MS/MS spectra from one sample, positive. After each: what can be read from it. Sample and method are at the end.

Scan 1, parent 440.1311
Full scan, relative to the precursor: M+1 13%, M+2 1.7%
peak_mz:81.0338, i:21, id:C5H5O+
peak_mz:97.0285, i:15, id:C5H5O2+
peak_mz:130.0495, i:28, id:C5H8NO3+
peak_mz:142.0316, i:18, id:C6H8NOS+
peak_mz:162.0213, i:16, id:C5H8NO3S+
peak_mz:179.0478, i:16, id:C5H11N2O3S+
peak_mz:208.0595, i:100, id:C10H10NO4+
peak_mz:226.0700, i:30, id:C10H12NO5+
peak_mz:244.0804, i:26, id:C10H14NO6+ (C5H12N2O4S lost)
peak_mz:386.0996, i:35
Assignment: Likely formula C15H25N3O10S ([M+H]+, ion C15H26N3O10S+). Class: Carboxylic acids and derivatives. (p = 0.96). It comes off at 3.7 min. CE 30.
Possible structures for C15H25N3O10S [M+H]+ (probability): O=C(O)CNC(=O)C(CS)NC(=O)CCC(NCC1(O)OCC(O)C1O)C(=O)O (in silico) (0.05) | O=CC(NC(CCC(=O)NC(CS)C(=O)NCC(=O)O)C(=O)O)C(O)C(O)CO (in silico) (0.04) | O=CC(O)C(O)C(O)CNC(CCC(=O)NC(CS)C(=O)NCC(=O)O)C(=O)O (in silico) (0.03) | something else (0.88)

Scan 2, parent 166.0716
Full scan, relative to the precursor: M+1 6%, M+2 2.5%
peak_mz:109.0507, i:1, id:C4H5N4+ (C2H3NO lost)
peak_mz:124.0471, i:1
peak_mz:149.0453, i:2, id:C6H5N4O+ (NH3 lost)
peak_mz:153.0400, i:1
peak_mz:166.0717, i:100, id:precursor
Assignment: Likely formula C6H7N5O ([M+H]+, ion C6H8N5O+). (p = 0.94). It comes off at 3.7 min. CE 30.
Possible structures for C6H7N5O [M+H]+ (probability): 7-MeG, Cn1cnc2nc(N)nc(O)c21 (0.38) | 9-Methylguanine, Cn1cnc2c(O)nc(N)nc21 (0.12) | 6-amino-3-methyl-7H-purin-2-one, Cn1c(=O)nc(N)c2[nH]cnc21 (0.08) | 1-Methylguanine, Cn1c(N)nc2nc[nH]c2c1=O (0.06) | something else (0.36)

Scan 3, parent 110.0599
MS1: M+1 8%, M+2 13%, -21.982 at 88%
peak_mz:55.0549, i:10, id:C4H7+ (C2HNO lost)
peak_mz:65.0391, i:3, id:C5H5+ (CH3NO lost)
peak_mz:67.0548, i:3, id:C5H7+ (HNCO lost)
peak_mz:68.0499, i:10, id:C4H6N+ (C2H2O lost)
peak_mz:69.0703, i:12
peak_mz:82.0654, i:16, id:C5H8N+ (CO lost)
peak_mz:83.0494, i:9, id:C5H7O+ (HCN lost)
peak_mz:83.0606, i:4
peak_mz:93.0701, i:2
peak_mz:110.0599, i:100, id:precursor
Assignment: Composition C6H8NO+; not identified further. (p = 0.95). It comes off at 4.0 min. CE 30.

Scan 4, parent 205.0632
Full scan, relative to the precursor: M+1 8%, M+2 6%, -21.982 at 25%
peak_mz:76.0219, i:4, id:C2H6NS+ (C5H7NO3 lost)
peak_mz:85.0109, i:22, id:C4H5S+ (C3H8N2O3 lost)
peak_mz:102.0372, i:100, id:C4H8NS+ (C3H5NO3 lost)
peak_mz:102.0550, i:57, id:C4H8NO2+ (C3H5NOS lost)
peak_mz:116.0163, i:12, id:C4H6NOS+ (C3H7NO2 lost)
peak_mz:139.0578, i:5
peak_mz:149.0227, i:7
peak_mz:162.0213, i:7, id:C5H8NO3S+ (C2H5N lost)
peak_mz:188.0367, i:16, id:C7H10NO3S+ (NH3 lost)
peak_mz:205.0633, i:36, id:precursor
Assignment: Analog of Cys-gly (NC(CS)C(O)=NCC(=O)O); mass difference +26.0157, +C2H2. That gives C7H12N2O3S ([M+H]+). Suggests C2H2 more (two carbons and a double bond). Treat the relationship as a lead only. It comes off at 4.1 min. CE 30.

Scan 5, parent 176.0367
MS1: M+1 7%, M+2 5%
peak_mz:84.0447, i:50, id:C4H6NO+ (C2H4O2S lost)
peak_mz:86.0062, i:24, id:C3H4NS+ (C3H6O3 lost)
peak_mz:86.9901, i:12, id:C3H3OS+ (C3H7NO2 lost)
peak_mz:102.0372, i:8, id:C4H8NS+ (C2H2O3 lost)
peak_mz:105.0004, i:17, id:C3H5O2S+ (C3H5NO lost)
peak_mz:112.0214, i:25, id:C5H6NS+ (CH2O2 + H2O lost)
peak_mz:130.0317, i:92, id:C5H8NOS+ (CH2O2 lost)
peak_mz:146.9609, i:7
peak_mz:148.0420, i:27, id:C5H10NO2S+ (CO lost)
peak_mz:176.0368, i:100, id:precursor
Assignment: Best ion formula, uncertain: C6H10NO3S+. Class: Carboxylic acids and derivatives. (p = 0.90). It comes off at 4.3 min. CE 30.

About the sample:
Source: Homo sapiens
Material: colorectal cancer cells
Strain: RKO
Genotype: SIRT3 knockdown (shSIRT3)
Time: 72 h pyruvate deprivation
Treatment: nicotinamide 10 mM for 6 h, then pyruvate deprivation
Method: positive mode, HSS T3 reversed phase
Title: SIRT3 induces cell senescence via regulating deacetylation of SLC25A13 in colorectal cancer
